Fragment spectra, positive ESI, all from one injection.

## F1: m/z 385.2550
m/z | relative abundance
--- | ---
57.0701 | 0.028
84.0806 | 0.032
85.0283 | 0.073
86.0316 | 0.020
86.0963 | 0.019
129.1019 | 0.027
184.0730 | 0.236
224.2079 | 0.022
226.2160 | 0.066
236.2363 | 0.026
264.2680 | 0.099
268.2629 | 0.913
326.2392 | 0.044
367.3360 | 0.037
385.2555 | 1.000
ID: Unknown. Retention 819 s.

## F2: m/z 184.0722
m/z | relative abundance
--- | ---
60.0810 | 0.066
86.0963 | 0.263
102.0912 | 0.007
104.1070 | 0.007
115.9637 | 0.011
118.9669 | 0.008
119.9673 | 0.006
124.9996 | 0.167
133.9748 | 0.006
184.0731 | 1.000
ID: Composition C5H15NO4P+; not identified further. Possibly formed in the source. Confidence 1.00. Retention 819 s.
Peak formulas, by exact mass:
m/z 60.0810 C3H10N+
m/z 86.0963 C5H12N+ (loss of H3PO4)
m/z 124.9996 C2H6O4P+ (loss of C3H9N)
m/z 184.0731 C5H15NO4P+ precursor

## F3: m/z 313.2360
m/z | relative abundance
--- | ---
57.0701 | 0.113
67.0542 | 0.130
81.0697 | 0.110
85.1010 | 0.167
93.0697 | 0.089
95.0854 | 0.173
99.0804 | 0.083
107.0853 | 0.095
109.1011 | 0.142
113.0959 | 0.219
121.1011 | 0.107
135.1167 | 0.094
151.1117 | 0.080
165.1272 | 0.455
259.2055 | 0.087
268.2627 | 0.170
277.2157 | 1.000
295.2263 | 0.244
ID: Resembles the [M+H-H2O]+ spectrum of FA 18:2;O3 (m/z 311.2217); the precursor differs by +H2. 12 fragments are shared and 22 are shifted. That gives C18H33O4+. Probably two more hydrogens (a reduced form); the site is not known. Treat the relationship as a lead only. Retention 820 s.
Peak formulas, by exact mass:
m/z 57.0701 C4H9+
m/z 67.0542 C5H7+
m/z 81.0697 C6H9+
m/z 85.1010 C6H13+
m/z 93.0697 C7H9+
m/z 95.0854 C7H11+
m/z 99.0804 C6H11O+
m/z 107.0853 C8H11+
m/z 109.1011 C8H13+
m/z 113.0959 C7H13O+
m/z 121.1011 C9H13+
m/z 135.1167 C10H15+
m/z 151.1117 C10H15O+
m/z 165.1272 C11H17O+
m/z 259.2055 C18H27O+ (loss of 3 H2O)
m/z 277.2157 C18H29O2+ (loss of 2 H2O)
m/z 295.2263 C18H31O3+ (loss of H2O)

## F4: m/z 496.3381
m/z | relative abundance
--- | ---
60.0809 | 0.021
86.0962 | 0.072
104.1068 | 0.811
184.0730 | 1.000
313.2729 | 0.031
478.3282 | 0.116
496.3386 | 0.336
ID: LPC 16:0, C24H50NO7P, [M+H]+; lysophosphatidylcholine by its class-specific fragments. Retention 821 s.
Peak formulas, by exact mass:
m/z 86.0962 C5H12N+
m/z 104.1068 C5H14NO+
m/z 184.0730 C5H15NO4P+
m/z 478.3282 C24H49NO6P+ (loss of H2O)
m/z 496.3386 C24H51NO7P+ precursor

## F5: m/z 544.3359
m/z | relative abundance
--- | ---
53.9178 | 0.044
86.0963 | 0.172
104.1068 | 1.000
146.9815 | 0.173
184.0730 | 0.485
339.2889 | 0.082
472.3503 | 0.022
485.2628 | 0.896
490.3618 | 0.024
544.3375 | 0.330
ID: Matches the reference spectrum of LPC 18:1: C26H52NO7P, ion [M+Na]+. Compound class: lysophosphatidylcholine. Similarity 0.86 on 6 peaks. Retention 822 s.
Peak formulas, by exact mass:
m/z 86.0963 C5H12N+
m/z 104.1068 C5H14NO+
m/z 146.9815 C2H5NaO4P+
m/z 339.2889 C21H39O3+
m/z 485.2628 C23H43NaO7P+ (loss of C3H9N)
m/z 544.3375 C26H52NNaO7P+ precursor

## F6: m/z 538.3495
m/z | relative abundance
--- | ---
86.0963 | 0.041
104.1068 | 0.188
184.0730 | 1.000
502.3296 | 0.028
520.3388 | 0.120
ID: [M+H]+ of LPC 18:1;O, C26H52NO8P. Confidence 0.90. Retention 823 s.
Peak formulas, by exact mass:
m/z 86.0963 C5H12N+
m/z 104.1068 C5H14NO+
m/z 184.0730 C5H15NO4P+
m/z 520.3388 C26H51NO7P+ (loss of H2O)

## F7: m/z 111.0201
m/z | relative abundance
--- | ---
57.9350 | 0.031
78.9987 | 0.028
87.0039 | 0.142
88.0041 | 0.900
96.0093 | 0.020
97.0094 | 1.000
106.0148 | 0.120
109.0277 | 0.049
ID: No confident match or formula. Retention 824 s.

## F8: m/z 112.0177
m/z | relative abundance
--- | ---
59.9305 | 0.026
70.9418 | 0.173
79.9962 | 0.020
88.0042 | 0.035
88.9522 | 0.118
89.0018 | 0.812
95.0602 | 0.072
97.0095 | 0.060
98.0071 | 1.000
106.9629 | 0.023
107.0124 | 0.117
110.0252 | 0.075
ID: Not annotated. Retention 825 s.

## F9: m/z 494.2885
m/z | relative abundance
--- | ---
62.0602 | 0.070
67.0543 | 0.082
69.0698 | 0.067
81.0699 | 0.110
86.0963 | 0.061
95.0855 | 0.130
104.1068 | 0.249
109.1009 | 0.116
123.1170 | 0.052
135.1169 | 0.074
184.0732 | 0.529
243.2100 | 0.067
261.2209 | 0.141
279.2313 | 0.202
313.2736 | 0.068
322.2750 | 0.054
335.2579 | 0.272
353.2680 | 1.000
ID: Composition C23H45NO8P+; not identified further. Class: Glycerophospholipids. Confidence 0.99. Retention 825 s.
Peak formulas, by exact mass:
m/z 62.0602 C2H8NO+
m/z 67.0543 C5H7+
m/z 69.0698 C5H9+
m/z 81.0699 C6H9+
m/z 86.0963 C5H12N+
m/z 95.0855 C7H11+
m/z 104.1068 C5H14NO+
m/z 109.1009 C8H13+
m/z 123.1170 C9H15+
m/z 135.1169 C10H15+
m/z 184.0732 C5H15NO4P+
m/z 243.2100 C18H27+
m/z 261.2209 C18H29O+
m/z 279.2313 C18H31O2+
m/z 313.2736 C19H37O3+
m/z 335.2579 C21H35O3+
m/z 353.2680 C21H37O4+

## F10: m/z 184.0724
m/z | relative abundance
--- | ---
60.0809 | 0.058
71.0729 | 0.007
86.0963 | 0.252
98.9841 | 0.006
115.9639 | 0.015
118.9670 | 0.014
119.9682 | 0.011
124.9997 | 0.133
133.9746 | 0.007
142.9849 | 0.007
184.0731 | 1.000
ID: Composition C5H15NO4P+; not identified further. Possibly formed in the source. Confidence 1.00. Retention 826 s.
Peak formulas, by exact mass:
m/z 60.0809 C3H10N+
m/z 86.0963 C5H12N+ (loss of H3PO4)
m/z 124.9997 C2H6O4P+ (loss of C3H9N)
m/z 184.0731 C5H15NO4P+ precursor

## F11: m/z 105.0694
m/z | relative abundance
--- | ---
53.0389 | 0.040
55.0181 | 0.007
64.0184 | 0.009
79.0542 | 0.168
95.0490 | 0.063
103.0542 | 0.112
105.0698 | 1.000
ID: Composition C8H9+; not identified further. Confidence 1.00. Retention 827 s.
Peak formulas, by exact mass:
m/z 53.0389 C4H5+ (loss of C4H4)
m/z 79.0542 C6H7+ (loss of C2H2)
m/z 105.0698 C8H9+ precursor

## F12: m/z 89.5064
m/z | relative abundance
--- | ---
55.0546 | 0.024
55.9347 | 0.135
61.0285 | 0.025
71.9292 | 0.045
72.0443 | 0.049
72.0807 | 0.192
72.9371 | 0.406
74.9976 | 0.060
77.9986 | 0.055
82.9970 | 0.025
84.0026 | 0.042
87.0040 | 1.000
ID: Unknown. Retention 828 s.

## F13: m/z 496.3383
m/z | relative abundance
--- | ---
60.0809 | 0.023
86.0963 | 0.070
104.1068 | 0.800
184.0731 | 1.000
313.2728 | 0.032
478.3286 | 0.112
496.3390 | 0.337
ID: Lipid: LPC 16:0 (C24H50NO7P, [M+H]+). Retention 828 s.
Peak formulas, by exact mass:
m/z 86.0963 C5H12N+
m/z 104.1068 C5H14NO+
m/z 184.0731 C5H15NO4P+
m/z 478.3286 C24H49NO6P+ (loss of H2O)
m/z 496.3390 C24H51NO7P+ precursor

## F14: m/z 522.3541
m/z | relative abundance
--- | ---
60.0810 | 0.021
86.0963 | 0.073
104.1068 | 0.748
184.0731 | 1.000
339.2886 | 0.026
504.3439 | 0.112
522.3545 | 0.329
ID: Lipid: LPC 18:1 (C26H52NO7P, [M+H]+). Retention 828 s.
Peak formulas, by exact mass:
m/z 86.0963 C5H12N+
m/z 104.1068 C5H14NO+
m/z 184.0731 C5H15NO4P+
m/z 504.3439 C26H51NO6P+ (loss of H2O)
m/z 522.3545 C26H53NO7P+ precursor

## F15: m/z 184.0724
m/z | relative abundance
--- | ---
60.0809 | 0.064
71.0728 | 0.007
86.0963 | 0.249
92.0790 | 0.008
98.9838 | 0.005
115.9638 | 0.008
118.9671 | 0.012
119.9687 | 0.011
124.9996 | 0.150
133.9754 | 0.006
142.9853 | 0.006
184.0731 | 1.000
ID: Composition C5H15NO4P+; not identified further. Possibly formed in the source. Confidence 1.00. Retention 833 s.
Peak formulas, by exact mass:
m/z 60.0809 C3H10N+
m/z 86.0963 C5H12N+ (loss of H3PO4)
m/z 124.9996 C2H6O4P+ (loss of C3H9N)
m/z 184.0731 C5H15NO4P+ precursor

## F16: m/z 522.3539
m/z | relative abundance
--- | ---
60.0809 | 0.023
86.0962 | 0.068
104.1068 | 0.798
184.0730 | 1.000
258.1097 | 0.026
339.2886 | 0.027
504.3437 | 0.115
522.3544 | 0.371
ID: Level 3: LPC 18:1 | C26H52NO7P | [M+H]+. Double-bond position and branching are not determined. Retention 835 s.
Peak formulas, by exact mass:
m/z 86.0962 C5H12N+
m/z 104.1068 C5H14NO+
m/z 184.0730 C5H15NO4P+
m/z 504.3437 C26H51NO6P+ (loss of H2O)
m/z 522.3544 C26H53NO7P+ precursor

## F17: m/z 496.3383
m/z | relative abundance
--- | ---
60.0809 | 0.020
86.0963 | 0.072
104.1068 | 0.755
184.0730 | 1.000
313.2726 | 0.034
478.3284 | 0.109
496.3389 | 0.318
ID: lysophosphatidylcholine; LPC 16:0; C24H50NO7P; [M+H]+. Retention 835 s.
Peak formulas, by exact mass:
m/z 86.0963 C5H12N+
m/z 104.1068 C5H14NO+
m/z 184.0730 C5H15NO4P+
m/z 478.3284 C24H49NO6P+ (loss of H2O)
m/z 496.3389 C24H51NO7P+ precursor

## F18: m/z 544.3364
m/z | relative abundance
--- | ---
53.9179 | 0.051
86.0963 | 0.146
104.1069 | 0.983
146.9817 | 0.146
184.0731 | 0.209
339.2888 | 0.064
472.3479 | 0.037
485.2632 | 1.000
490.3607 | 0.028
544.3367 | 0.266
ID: C26H52NO7P, seen as [M+Na]+: LPC 18:1. (lysophosphatidylcholine). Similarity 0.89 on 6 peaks. Retention 835 s.
Peak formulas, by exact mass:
m/z 86.0963 C5H12N+
m/z 104.1069 C5H14NO+
m/z 146.9817 C2H5NaO4P+
m/z 339.2888 C21H39O3+
m/z 485.2632 C23H43NaO7P+ (loss of C3H9N)
m/z 544.3367 C26H52NNaO7P+ precursor

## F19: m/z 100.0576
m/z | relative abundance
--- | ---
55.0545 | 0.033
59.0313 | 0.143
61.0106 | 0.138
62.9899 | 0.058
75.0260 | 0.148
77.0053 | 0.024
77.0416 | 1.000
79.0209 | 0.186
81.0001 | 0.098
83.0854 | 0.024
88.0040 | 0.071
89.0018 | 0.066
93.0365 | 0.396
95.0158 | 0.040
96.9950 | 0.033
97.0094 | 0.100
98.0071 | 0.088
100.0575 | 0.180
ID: Not annotated. Retention 839 s.

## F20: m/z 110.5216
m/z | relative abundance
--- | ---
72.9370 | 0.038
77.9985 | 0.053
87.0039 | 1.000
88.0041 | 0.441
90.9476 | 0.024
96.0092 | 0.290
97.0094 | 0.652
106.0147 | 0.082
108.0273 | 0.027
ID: Unknown. Retention 842 s.

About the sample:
Species: Homo sapiens
Material: vaginal fluid
Method: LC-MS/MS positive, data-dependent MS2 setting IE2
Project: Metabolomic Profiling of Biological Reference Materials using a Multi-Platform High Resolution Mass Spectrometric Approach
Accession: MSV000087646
